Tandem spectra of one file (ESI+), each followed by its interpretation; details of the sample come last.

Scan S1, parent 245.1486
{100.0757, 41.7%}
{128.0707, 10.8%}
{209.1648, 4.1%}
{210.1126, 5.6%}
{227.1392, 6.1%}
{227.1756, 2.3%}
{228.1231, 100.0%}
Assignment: The ion is C11H21N2O4+. (p = 0.92). It comes off at 358 s.
Assigned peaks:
m/z 228.1231 C11H18NO4+ (loss of NH3)
m/z 227.1392 C11H19N2O3+ (loss of H2O)
m/z 210.1126 C11H16NO3+ (loss of H2O + NH3)
m/z 128.0707 C6H10NO2+ (loss of C5H11NO2)
m/z 100.0757 C5H10NO+ (loss of C6H11NO3)

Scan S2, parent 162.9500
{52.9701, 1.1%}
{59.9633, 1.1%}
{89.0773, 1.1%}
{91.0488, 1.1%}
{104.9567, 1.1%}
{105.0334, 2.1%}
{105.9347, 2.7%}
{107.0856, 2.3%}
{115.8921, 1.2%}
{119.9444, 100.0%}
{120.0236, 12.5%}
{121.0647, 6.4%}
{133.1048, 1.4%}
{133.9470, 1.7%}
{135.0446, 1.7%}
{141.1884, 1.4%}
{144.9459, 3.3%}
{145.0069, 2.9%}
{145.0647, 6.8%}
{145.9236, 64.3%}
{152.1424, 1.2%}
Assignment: C3H4BrN2O+; most likely C3H3BrN2O as [M+H]+. No structure assigned. (p = 0.96). It comes off at 787 s.
Assigned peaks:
m/z 145.9236 C3HBrNO+ (loss of NH3)
m/z 119.9444 C2H3BrN+ (loss of HNCO)
Possible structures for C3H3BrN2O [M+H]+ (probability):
4-bromo-1,2-oxazol-5-amine, Nc1oncc1Br (0.04)
2-bromo-2-cyanoacetamide, N#CC(Br)C(N)=O (0.04)
3-bromo-1,2-oxazol-5-amine, Nc1cc(Br)no1 (0.04)
something else (0.88)

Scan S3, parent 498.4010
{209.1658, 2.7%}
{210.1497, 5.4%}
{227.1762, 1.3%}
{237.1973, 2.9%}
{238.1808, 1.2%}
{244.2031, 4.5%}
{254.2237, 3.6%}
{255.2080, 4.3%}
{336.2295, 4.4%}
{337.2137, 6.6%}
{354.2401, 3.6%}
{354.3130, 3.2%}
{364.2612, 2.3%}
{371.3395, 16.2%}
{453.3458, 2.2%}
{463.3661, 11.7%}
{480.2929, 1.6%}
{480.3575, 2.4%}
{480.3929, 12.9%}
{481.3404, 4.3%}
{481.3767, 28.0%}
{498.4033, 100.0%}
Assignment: C26H52N5O4+; most likely C26H51N5O4 as [M+H]+. No structure assigned. (p = 0.98). It comes off at 1921 s.
Assigned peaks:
m/z 498.4033 C26H52N5O4+ precursor
m/z 481.3767 C26H49N4O4+ (loss of NH3)
m/z 480.3929 C26H50N5O3+ (loss of H2O)
m/z 463.3661 C26H47N4O3+ (loss of H2O + NH3)
m/z 453.3458 C24H45N4O4+ (loss of C2H7N)
m/z 354.2401 C18H32N3O4+ (loss of C8H20N2)
m/z 336.2295 C20H32O4+•
m/z 255.2080 C14H27N2O2+
m/z 254.2237 C14H28N3O+
m/z 238.1808 C14H24NO2+
m/z 237.1973 C14H25N2O+
m/z 227.1762 C12H23N2O2+
m/z 210.1497 C12H20NO2+
m/z 209.1658 C12H21N2O+

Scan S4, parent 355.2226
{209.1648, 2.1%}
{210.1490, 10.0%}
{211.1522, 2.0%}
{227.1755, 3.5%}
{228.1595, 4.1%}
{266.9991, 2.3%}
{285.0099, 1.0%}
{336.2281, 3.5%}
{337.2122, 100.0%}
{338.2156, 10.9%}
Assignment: Tentative composition C18H31N2O5+. (p = 0.81). It comes off at 1990 s.
Assigned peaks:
m/z 337.2122 C18H29N2O4+ (loss of H2O)
m/z 228.1595 C12H22NO3+ (loss of C6H9NO2)
m/z 210.1490 C12H20NO2+ (loss of C6H11NO3)

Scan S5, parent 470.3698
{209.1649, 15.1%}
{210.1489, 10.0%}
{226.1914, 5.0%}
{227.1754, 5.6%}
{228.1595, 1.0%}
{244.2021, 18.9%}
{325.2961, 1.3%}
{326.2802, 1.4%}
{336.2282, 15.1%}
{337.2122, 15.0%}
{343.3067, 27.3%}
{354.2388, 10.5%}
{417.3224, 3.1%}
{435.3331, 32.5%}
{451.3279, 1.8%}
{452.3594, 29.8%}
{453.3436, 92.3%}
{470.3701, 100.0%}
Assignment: C24H48N5O4+; most likely C24H47N5O4 as [M+H]+. No structure assigned. (p = 0.88). It comes off at 1798 s.
Assigned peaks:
m/z 470.3701 C24H48N5O4+ precursor
m/z 453.3436 C24H45N4O4+ (loss of NH3)
m/z 452.3594 C24H46N5O3+ (loss of H2O)
m/z 435.3331 C24H43N4O3+ (loss of H2O + NH3)
m/z 354.2388 C18H32N3O4+ (loss of C6H16N2)
m/z 343.3067 C18H39N4O2+ (loss of C6H9NO2)
m/z 336.2282 C20H32O4+•
m/z 244.2021 C12H26N3O2+
m/z 227.1754 C12H23N2O2+
m/z 226.1914 C12H24N3O+
m/z 210.1489 C12H20NO2+
m/z 209.1649 C12H21N2O+

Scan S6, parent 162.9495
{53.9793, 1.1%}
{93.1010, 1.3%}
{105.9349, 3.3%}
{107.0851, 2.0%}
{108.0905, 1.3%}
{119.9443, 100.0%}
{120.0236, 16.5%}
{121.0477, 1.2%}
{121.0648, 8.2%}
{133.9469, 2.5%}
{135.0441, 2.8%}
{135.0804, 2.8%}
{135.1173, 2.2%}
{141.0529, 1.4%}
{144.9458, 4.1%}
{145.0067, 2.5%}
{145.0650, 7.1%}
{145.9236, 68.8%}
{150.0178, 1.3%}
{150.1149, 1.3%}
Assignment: C3H4BrN2O+; most likely C3H3BrN2O as [M+H]+. No structure assigned. (p = 0.96). It comes off at 755 s.
Assigned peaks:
m/z 145.9236 C3HBrNO+ (loss of NH3)
m/z 119.9443 C2H3BrN+ (loss of HNCO)
Possible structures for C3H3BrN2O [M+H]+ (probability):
4-bromo-1,2-oxazol-5-amine, Nc1oncc1Br (0.04)
2-bromo-2-cyanoacetamide, N#CC(Br)C(N)=O (0.04)
3-bromo-1,2-oxazol-5-amine, Nc1cc(Br)no1 (0.04)
something else (0.88)

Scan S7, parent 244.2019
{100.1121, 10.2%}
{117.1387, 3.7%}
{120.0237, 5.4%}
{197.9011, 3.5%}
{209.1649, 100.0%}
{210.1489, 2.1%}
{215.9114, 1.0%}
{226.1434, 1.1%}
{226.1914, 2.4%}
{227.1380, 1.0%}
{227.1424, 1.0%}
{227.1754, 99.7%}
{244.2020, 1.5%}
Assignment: C12H26N3O2+; most likely C12H25N3O2 as [M+H]+. No structure assigned. (p = 0.85). It comes off at 528 s.
Assigned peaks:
m/z 244.2020 C12H26N3O2+ precursor
m/z 227.1754 C12H23N2O2+ (loss of NH3)
m/z 209.1649 C12H21N2O+ (loss of H2O + NH3)
m/z 100.1121 C6H14N+ (loss of C6H12N2O2)
Possible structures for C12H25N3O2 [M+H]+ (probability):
N'-(6-aminohexyl)hexanediamide, NCCCCCCNC(=O)CCCCC(N)=O (0.14)
something else (0.86)

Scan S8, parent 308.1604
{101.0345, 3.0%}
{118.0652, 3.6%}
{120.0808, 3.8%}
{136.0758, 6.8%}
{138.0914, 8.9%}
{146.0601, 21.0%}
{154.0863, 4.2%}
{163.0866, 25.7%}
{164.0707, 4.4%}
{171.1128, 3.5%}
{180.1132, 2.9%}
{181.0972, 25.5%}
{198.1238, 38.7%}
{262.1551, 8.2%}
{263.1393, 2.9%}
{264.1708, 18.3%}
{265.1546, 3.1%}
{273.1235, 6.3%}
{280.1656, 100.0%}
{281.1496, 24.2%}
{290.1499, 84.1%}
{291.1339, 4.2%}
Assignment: The ion is C15H22N3O4+. (p = 0.99). It comes off at 1943 s.
Assigned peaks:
m/z 291.1339 C15H19N2O4+ (loss of NH3)
m/z 290.1499 C15H20N3O3+ (loss of H2O)
m/z 281.1496 C14H21N2O4+ (loss of HCN)
m/z 280.1656 C14H22N3O3+ (loss of CO)
m/z 273.1235 C15H17N2O3+ (loss of H2O + NH3)
m/z 264.1708 C14H22N3O2+ (loss of CO2)
m/z 262.1551 C14H20N3O2+ (loss of CH2O2)
m/z 198.1238 C9H16N3O2+ (loss of C6H6O2)
m/z 181.0972 C9H13N2O2+ (loss of C6H9NO2)
m/z 164.0707 C9H10NO2+ (loss of C6H12N2O2)
m/z 163.0866 C9H11N2O+ (loss of C6H11NO3)
m/z 154.0863 C8H12NO2+ (loss of C7H10N2O2)
m/z 146.0601 C9H8NO+ (loss of C6H14N2O3)
m/z 138.0914 C8H12NO+ (loss of C7H10N2O3)
m/z 136.0758 C8H10NO+ (loss of C7H12N2O3)

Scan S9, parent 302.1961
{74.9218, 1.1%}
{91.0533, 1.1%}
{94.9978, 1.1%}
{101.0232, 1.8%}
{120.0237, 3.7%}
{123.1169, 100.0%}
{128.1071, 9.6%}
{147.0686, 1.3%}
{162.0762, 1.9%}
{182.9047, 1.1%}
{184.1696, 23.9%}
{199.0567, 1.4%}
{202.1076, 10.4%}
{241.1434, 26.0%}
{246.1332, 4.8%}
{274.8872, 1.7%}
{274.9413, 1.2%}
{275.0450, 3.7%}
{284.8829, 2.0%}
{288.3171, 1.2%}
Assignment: C15H28NO5+; most likely C15H27NO5 as [M+H]+. No structure assigned. Likely class: Fatty Acyls. (p = 0.92). It comes off at 1302 s.
Assigned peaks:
m/z 246.1332 C11H20NO5+ (loss of C4H8)
m/z 241.1434 C13H21O4+ (loss of C2H7NO)
m/z 202.1076 C9H16NO4+ (loss of C6H12O)
m/z 184.1696 C11H22NO+ (loss of C4H6O4)
m/z 128.1071 C7H14NO+ (loss of C8H14O4)
m/z 123.1169 C9H15+ (loss of C6H13NO5)
Possible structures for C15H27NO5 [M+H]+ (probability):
CC1(C)CC(OC(=O)CCC(=O)O)CC(C)(C)N1CCO (0.15)
CC1(C)CC(O)CC(C)(C)N1CCOC(=O)CCC(=O)O (0.08)
CCON1C(C)(C)CC(OC(=O)CCC(=O)O)CC1(C)C (0.04)
CC(O)N1C(C)(C)CC(OC(=O)CCC(=O)O)CC1(C)C (0.04)
something else (0.69)

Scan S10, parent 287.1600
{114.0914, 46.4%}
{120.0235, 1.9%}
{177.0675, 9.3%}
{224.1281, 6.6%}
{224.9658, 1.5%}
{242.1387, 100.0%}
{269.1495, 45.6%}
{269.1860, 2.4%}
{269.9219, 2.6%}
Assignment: Tentative composition C13H23N2O5+. (p = 0.81). It comes off at 1888 s.
Assigned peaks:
m/z 269.1495 C13H21N2O4+ (loss of H2O)
m/z 242.1387 C12H20NO4+ (loss of CH3NO)
m/z 224.1281 C12H18NO3+ (loss of CH5NO2)
m/z 114.0914 C6H12NO+ (loss of C7H11NO4)

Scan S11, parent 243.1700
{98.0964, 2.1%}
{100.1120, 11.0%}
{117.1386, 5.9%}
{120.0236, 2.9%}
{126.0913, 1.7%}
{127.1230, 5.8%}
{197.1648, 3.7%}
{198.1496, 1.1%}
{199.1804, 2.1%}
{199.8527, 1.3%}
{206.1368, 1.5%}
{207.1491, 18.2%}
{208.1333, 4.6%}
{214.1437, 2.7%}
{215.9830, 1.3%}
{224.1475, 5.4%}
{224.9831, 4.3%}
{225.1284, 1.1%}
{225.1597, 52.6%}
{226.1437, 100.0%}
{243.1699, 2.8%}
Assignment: C12H23N2O3+; most likely C12H22N2O3 as [M+H]+. No structure assigned. (p = 0.85). It comes off at 957 s.
Assigned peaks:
m/z 243.1699 C12H23N2O3+ precursor
m/z 226.1437 C12H20NO3+ (loss of NH3)
m/z 225.1597 C12H21N2O2+ (loss of H2O)
m/z 208.1333 C12H18NO2+ (loss of H2O + NH3)
m/z 207.1491 C12H19N2O+ (loss of 2 H2O)
m/z 127.1230 C7H15N2+ (loss of C5H8O3)
m/z 117.1386 C6H17N2+ (loss of C6H6O3)
m/z 100.1120 C6H14N+ (loss of C6H9NO3)
Possible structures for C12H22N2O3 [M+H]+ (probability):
NCCCCCCNC(=O)CC=CCC(=O)O (in silico) (0.14)
something else (0.86)

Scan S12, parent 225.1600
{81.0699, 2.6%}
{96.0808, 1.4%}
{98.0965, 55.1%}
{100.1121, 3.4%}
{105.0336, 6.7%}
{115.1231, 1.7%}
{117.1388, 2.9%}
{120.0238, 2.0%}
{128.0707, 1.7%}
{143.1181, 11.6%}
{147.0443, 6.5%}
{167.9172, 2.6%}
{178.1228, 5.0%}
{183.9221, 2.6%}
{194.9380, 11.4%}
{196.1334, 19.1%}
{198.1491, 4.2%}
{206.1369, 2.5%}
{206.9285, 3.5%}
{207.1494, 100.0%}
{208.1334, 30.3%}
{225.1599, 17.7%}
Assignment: C12H21N2O2+; most likely C12H20N2O2 as [M+H]+. No structure assigned. (p = 0.93). It comes off at 944 s.
Assigned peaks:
m/z 225.1599 C12H21N2O2+ precursor
m/z 208.1334 C12H18NO2+ (loss of NH3)
m/z 207.1494 C12H19N2O+ (loss of H2O)
m/z 198.1491 C11H20NO2+ (loss of HCN)
m/z 196.1334 C11H18NO2+ (loss of CH3N)
m/z 178.1228 C11H16NO+ (loss of CH5NO)
m/z 143.1181 C7H15N2O+ (loss of C5H6O)
m/z 105.0336 C7H5O+ (loss of C5H16N2O)
m/z 98.0965 C6H12N+ (loss of C6H9NO2)

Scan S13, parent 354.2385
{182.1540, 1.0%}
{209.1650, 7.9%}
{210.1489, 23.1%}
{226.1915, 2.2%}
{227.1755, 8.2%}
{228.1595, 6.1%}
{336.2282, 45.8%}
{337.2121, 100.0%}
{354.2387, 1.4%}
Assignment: The ion is C18H32N3O4+. (p = 1.00). It comes off at 1664 s.
Assigned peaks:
m/z 354.2387 C18H32N3O4+ precursor
m/z 337.2121 C18H29N2O4+ (loss of NH3)
m/z 336.2282 C18H30N3O3+ (loss of H2O)
m/z 228.1595 C12H22NO3+ (loss of C6H10N2O)
m/z 227.1755 C12H23N2O2+ (loss of C6H9NO2)
m/z 210.1489 C12H20NO2+ (loss of C6H12N2O2)
m/z 209.1650 C12H21N2O+ (loss of C6H11NO3)

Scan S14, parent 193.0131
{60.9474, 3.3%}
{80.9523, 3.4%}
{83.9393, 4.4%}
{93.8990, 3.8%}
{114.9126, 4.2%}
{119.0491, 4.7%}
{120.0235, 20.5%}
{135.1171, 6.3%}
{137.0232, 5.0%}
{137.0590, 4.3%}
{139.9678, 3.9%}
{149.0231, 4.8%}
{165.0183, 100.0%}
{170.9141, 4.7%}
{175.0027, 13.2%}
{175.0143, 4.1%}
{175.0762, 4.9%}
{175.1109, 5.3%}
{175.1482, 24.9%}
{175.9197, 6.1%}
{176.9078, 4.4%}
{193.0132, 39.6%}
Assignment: C9H5O5+; most likely C9H4O5 as [M+H]+. No structure assigned. (p = 0.97). It comes off at 110 s.
Assigned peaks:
m/z 193.0132 C9H5O5+ precursor
m/z 165.0183 C8H5O4+ (loss of CO)
m/z 149.0231 C8H5O3+ (loss of CO2)
m/z 137.0232 C7H5O3+ (loss of C2O2)
Possible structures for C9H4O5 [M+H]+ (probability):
Trimellitic anhydride, O=C(O)c1ccc2c(c1)C(=O)OC2=O (0.46)
3H-furo[3,4-f][1,2]benzodioxole-5,7-dione, O=C1OC(=O)c2cc3c(cc21)COO3 (0.12)
something else (0.42)

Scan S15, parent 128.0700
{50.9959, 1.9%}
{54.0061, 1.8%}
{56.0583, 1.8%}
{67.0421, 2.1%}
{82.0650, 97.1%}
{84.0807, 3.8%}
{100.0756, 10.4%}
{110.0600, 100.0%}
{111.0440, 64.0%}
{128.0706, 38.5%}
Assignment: The ion is C6H10NO2+. (p = 1.00). It comes off at 389 s.
Assigned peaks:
m/z 128.0706 C6H10NO2+ precursor
m/z 111.0440 C6H7O2+ (loss of NH3)
m/z 110.0600 C6H8NO+ (loss of H2O)
m/z 100.0756 C5H10NO+ (loss of CO)
m/z 82.0650 C5H8N+ (loss of CH2O2)

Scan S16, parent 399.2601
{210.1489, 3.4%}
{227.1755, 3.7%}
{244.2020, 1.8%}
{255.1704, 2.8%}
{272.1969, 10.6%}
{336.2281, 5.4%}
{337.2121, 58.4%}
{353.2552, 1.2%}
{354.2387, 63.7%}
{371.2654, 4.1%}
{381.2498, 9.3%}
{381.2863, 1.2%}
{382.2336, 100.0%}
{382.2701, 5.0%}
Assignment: C19H35N4O5+; most likely C19H34N4O5 as [M+H]+. No structure assigned. Likely class: Carboxylic acids and derivatives. (p = 0.91). It comes off at 2022 s.
Assigned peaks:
m/z 382.2336 C19H32N3O5+ (loss of NH3)
m/z 381.2498 C19H33N4O4+ (loss of H2O)
m/z 371.2654 C18H35N4O4+ (loss of CO)
m/z 354.2387 C18H32N3O4+ (loss of CH3NO)
m/z 337.2121 C18H29N2O4+ (loss of CH6N2O)
m/z 336.2281 C18H30N3O3+ (loss of CH5NO2)
m/z 272.1969 C13H26N3O3+ (loss of C6H9NO2)

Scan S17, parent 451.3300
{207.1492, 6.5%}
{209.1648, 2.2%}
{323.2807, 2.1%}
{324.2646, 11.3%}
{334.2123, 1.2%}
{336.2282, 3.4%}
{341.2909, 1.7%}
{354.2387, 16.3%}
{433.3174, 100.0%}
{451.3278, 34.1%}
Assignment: C24H43N4O4+; most likely C24H42N4O4 as [M+H]+. No structure assigned. Likely class: Lactams. (p = 0.90). It comes off at 1732 s.
Assigned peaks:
m/z 451.3278 C24H43N4O4+ precursor
m/z 433.3174 C24H41N4O3+ (loss of H2O)
m/z 354.2387 C18H32N3O4+ (loss of C6H11N)
m/z 324.2646 C18H34N3O2+ (loss of C6H9NO2)
m/z 207.1492 C12H19N2O+
Possible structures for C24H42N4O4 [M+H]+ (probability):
O=C1CCCCC(=O)NCCCCCCNC(=O)CCCCC(=O)NCCCCC=CN1 (in silico) (0.17)
something else (0.83)

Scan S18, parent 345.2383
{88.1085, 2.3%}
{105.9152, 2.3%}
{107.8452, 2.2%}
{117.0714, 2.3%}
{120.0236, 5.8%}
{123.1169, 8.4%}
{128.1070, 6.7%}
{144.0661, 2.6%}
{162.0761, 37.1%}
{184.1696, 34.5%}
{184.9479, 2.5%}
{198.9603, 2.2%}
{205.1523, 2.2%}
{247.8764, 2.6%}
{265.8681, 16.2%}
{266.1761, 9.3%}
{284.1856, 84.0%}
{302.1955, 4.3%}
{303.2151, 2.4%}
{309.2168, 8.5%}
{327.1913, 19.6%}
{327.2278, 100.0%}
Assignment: Tentative composition C17H33N2O5+. (p = 0.78). It comes off at 1342 s.
Assigned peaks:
m/z 327.2278 C17H31N2O4+ (loss of H2O)
m/z 309.2168 C17H29N2O3+ (loss of 2 H2O)
m/z 302.1955 C15H28NO5+ (loss of C2H5N)
m/z 284.1856 C15H26NO4+ (loss of C2H7NO)
m/z 266.1761 C15H24NO3+ (loss of C2H9NO2)
m/z 184.1696 C11H22NO+ (loss of C6H11NO4)
m/z 162.0761 C6H12NO4+ (loss of C11H21NO)
m/z 128.1070 C7H14NO+
m/z 123.1169 C9H15+

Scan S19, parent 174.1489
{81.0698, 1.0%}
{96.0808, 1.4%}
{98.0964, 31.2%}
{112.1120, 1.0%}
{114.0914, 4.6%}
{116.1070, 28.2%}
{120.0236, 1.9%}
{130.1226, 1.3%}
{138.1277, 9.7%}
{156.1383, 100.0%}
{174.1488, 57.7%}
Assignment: The ion is C9H20NO2+. (p = 1.00). It comes off at 1069 s.
Assigned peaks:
m/z 174.1488 C9H20NO2+ precursor
m/z 156.1383 C9H18NO+ (loss of H2O)
m/z 138.1277 C9H16N+ (loss of 2 H2O)
m/z 116.1070 C6H14NO+ (loss of C3H6O)
m/z 114.0914 C6H12NO+ (loss of C3H8O)
m/z 98.0964 C6H12N+ (loss of C3H8O2)

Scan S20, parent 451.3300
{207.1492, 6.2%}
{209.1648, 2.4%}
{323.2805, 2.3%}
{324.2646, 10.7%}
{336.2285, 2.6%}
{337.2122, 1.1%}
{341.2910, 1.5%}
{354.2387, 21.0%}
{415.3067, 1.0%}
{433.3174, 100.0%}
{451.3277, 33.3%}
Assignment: C24H43N4O4+; most likely C24H42N4O4 as [M+H]+. No structure assigned. Likely class: Lactams. (p = 0.90). It comes off at 1697 s.
Assigned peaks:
m/z 451.3277 C24H43N4O4+ precursor
m/z 433.3174 C24H41N4O3+ (loss of H2O)
m/z 354.2387 C18H32N3O4+ (loss of C6H11N)
m/z 324.2646 C18H34N3O2+ (loss of C6H9NO2)
m/z 207.1492 C12H19N2O+
Possible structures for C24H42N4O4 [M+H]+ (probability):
O=C1CCCCC(=O)NCCCCCCNC(=O)CCCCC(=O)NCCCCC=CN1 (in silico) (0.17)
something else (0.83)

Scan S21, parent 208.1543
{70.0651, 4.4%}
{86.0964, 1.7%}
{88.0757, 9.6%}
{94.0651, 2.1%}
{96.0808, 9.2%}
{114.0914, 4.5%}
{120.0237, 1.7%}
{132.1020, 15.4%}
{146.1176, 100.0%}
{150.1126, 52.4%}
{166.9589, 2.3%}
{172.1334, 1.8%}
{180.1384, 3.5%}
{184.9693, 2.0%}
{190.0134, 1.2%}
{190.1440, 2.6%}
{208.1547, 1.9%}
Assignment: C9H22NO4+; most likely C9H21NO4 as [M+H]+. No structure assigned. (p = 0.92). It comes off at 1085 s.
Assigned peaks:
m/z 208.1547 C9H22NO4+ precursor
m/z 150.1126 C6H16NO3+ (loss of C3H6O)
m/z 146.1176 C7H16NO2+ (loss of C2H6O2)
m/z 132.1020 C6H14NO2+ (loss of C3H8O2)
m/z 114.0914 C6H12NO+ (loss of C3H10O3)
m/z 96.0808 C6H10N+ (loss of C3H12O4)
m/z 88.0757 C4H10NO+ (loss of C5H12O3)
m/z 70.0651 C4H8N+ (loss of C5H14O4)

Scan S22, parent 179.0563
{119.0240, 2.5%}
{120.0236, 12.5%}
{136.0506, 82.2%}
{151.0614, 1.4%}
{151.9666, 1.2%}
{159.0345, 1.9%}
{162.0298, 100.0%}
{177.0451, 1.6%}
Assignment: C7H7N4O2+; most likely C7H6N4O2 as [M+H]+. No structure assigned. (p = 0.96). It comes off at 445 s.
Assigned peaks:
m/z 162.0298 C7H4N3O2+ (loss of NH3)
m/z 136.0506 C6H6N3O+ (loss of HNCO)

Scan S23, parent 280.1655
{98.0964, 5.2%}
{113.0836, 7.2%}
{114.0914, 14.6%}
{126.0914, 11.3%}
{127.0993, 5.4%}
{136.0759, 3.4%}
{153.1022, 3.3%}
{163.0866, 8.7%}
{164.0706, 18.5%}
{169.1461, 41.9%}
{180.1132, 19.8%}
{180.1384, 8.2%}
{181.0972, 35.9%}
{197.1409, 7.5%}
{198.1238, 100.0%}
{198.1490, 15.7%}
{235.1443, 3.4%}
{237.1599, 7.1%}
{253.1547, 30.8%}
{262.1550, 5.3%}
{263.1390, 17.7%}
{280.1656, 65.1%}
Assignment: The ion is C14H22N3O3+. (p = 0.99). It comes off at 1942 s.
Assigned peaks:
m/z 280.1656 C14H22N3O3+ precursor
m/z 263.1390 C14H19N2O3+ (loss of NH3)
m/z 262.1550 C14H20N3O2+ (loss of H2O)
m/z 253.1547 C13H21N2O3+ (loss of HCN)
m/z 237.1599 C13H21N2O2+ (loss of HNCO)
m/z 198.1490 C11H20NO2+ (loss of C3H2N2O)
m/z 198.1238 C9H16N3O2+ (loss of C5H6O)
m/z 181.0972 C9H13N2O2+ (loss of C5H9NO)
m/z 180.1384 C11H18NO+ (loss of C3H4N2O2)
m/z 180.1132 C9H14N3O+ (loss of C5H8O2)
m/z 164.0706 C9H10NO2+ (loss of C5H12N2O)
m/z 163.0866 C9H11N2O+ (loss of C5H11NO2)
m/z 126.0914 C7H12NO+ (loss of C7H10N2O2)
m/z 114.0914 C6H12NO+ (loss of C8H10N2O2)
m/z 98.0964 C6H12N+ (loss of C8H10N2O3)

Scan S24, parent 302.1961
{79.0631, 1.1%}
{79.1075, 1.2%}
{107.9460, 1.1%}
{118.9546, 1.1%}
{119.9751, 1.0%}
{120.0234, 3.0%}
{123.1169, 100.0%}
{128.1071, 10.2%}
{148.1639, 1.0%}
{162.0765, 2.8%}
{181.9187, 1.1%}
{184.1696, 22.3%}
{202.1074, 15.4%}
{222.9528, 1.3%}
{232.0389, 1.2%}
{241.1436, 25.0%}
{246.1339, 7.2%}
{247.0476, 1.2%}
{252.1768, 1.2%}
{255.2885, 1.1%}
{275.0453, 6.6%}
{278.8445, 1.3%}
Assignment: C15H28NO5+; most likely C15H27NO5 as [M+H]+. No structure assigned. Likely class: Fatty Acyls. (p = 0.92). It comes off at 1474 s.
Assigned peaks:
m/z 246.1339 C11H20NO5+ (loss of C4H8)
m/z 241.1436 C13H21O4+ (loss of C2H7NO)
m/z 202.1074 C9H16NO4+ (loss of C6H12O)
m/z 184.1696 C11H22NO+ (loss of C4H6O4)
m/z 128.1071 C7H14NO+ (loss of C8H14O4)
m/z 123.1169 C9H15+ (loss of C6H13NO5)
Possible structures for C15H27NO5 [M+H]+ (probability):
CC1(C)CC(OC(=O)CCC(=O)O)CC(C)(C)N1CCO (0.15)
CC1(C)CC(O)CC(C)(C)N1CCOC(=O)CCC(=O)O (0.08)
CCON1C(C)(C)CC(OC(=O)CCC(=O)O)CC1(C)C (0.04)
CC(O)N1C(C)(C)CC(OC(=O)CCC(=O)O)CC1(C)C (0.04)
something else (0.69)

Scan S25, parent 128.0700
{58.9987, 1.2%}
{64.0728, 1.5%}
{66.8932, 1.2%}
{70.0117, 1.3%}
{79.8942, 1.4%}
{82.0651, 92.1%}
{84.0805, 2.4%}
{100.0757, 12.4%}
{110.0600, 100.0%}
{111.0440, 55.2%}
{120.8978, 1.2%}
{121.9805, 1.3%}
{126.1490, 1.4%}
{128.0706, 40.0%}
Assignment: The ion is C6H10NO2+. (p = 1.00). It comes off at 420 s.
Assigned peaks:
m/z 128.0706 C6H10NO2+ precursor
m/z 111.0440 C6H7O2+ (loss of NH3)
m/z 110.0600 C6H8NO+ (loss of H2O)
m/z 100.0757 C5H10NO+ (loss of CO)
m/z 82.0651 C5H8N+ (loss of CH2O2)

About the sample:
Source given for the study: environmental samples
Acquired on: LTQ Orbitrap Velos Pro
Sample metadata: material: stream water; time: day 7; setting: Alex Branch stream; treatment: DBNPA biocide; microcosm type: abiotic; health: hydraulic fracturing impacted
Project: The impacts of the biocide 2-2-dibromo-3-nitrilopropionamide on microbial community structure and degradation potential in streams impacted by hydraulic fracturing activity
